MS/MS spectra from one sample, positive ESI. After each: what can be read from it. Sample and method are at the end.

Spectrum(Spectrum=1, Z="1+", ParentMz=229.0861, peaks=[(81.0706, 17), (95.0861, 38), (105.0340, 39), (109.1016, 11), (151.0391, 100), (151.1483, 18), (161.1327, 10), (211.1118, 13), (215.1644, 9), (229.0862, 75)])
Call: C14H13O3+; most likely C14H12O3 as [M+H]+. No structure assigned. Class: Benzene and substituted derivatives. Observed at 598 s.
Peak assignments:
81.0706 C6H9+
105.0340 C7H5O+
151.0391 C8H7O3+ loss of C6H6
229.0862 C14H13O3+ precursor

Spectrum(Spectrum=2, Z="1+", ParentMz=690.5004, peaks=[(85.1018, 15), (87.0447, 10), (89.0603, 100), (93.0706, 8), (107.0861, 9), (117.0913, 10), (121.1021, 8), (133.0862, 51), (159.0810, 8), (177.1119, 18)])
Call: C33H72NO13+; most likely C33H68O13 as [M+NH4]+. No structure assigned. Class: Organooxygen compounds. Observed at 598 s.
Peak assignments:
85.1018 C6H13+
87.0447 C4H7O2+
89.0603 C4H9O2+
93.0706 C7H9+
107.0861 C8H11+
117.0913 C6H13O2+
121.1021 C9H13+
133.0862 C6H13O3+
159.0810 C11H11O+
177.1119 C8H17O4+
Possible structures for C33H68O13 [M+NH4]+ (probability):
CCCCCCCCCOCCOCCOCCOCCOCCOCCOCCOCCOCCOCCOCCOCCO (49%)
not listed (51%)

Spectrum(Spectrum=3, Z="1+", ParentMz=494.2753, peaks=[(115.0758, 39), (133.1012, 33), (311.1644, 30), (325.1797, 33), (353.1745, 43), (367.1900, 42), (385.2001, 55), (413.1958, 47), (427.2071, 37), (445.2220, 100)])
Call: C26H40NO8+; most likely C26H36O8 as [M+NH4]+. No structure assigned. Observed at 618 s.
Peak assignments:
115.0758 C6H11O2+
133.1012 C10H13+
413.1958 C24H29O6+ loss of C2H11NO2
445.2220 C25H33O7+ loss of CH7NO

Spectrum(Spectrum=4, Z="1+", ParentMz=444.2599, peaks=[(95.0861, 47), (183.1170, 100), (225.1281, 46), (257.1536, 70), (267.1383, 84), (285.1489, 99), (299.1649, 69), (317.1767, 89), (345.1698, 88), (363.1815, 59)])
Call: C22H38NO8+; most likely C22H34O8 as [M+NH4]+. No structure assigned. Observed at 626 s.
Peak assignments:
95.0861 C7H11+
183.1170 C14H15+
225.1281 C16H17O+
299.1649 C19H23O3+
317.1767 C19H25O4+
345.1698 C20H25O5+ loss of C2H13NO3
363.1815 C20H27O6+ loss of C2H11NO2

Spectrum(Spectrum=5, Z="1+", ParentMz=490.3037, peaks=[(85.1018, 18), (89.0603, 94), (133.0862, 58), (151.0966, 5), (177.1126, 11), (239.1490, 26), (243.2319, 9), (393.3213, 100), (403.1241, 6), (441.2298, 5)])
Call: C21H48NO9S+; most likely C21H44O9S as [M+NH4]+. No structure assigned. Class: Organic sulfuric acids and derivatives. Observed at 627 s.
Peak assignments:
85.1018 C6H13+
89.0603 C4H9O2+
133.0862 C6H13O3+
151.0966 C6H15O4+
177.1126 C8H17O4+
239.1490 C10H23O6+
243.2319 C15H31O2+
393.3213 C21H45O6+ loss of H3NO3S
Possible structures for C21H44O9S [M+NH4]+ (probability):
CCCCCCCCCCCOCCOCCOCCOCCOCCOS(=O)(=O)O (in silico) (19%)
not listed (81%)

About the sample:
Source given for the study: environmental samples
Acquired on: Q Exactive
Preparation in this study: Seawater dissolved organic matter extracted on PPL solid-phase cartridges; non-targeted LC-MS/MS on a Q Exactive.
Extract: PPL solid-phase extraction
Setting: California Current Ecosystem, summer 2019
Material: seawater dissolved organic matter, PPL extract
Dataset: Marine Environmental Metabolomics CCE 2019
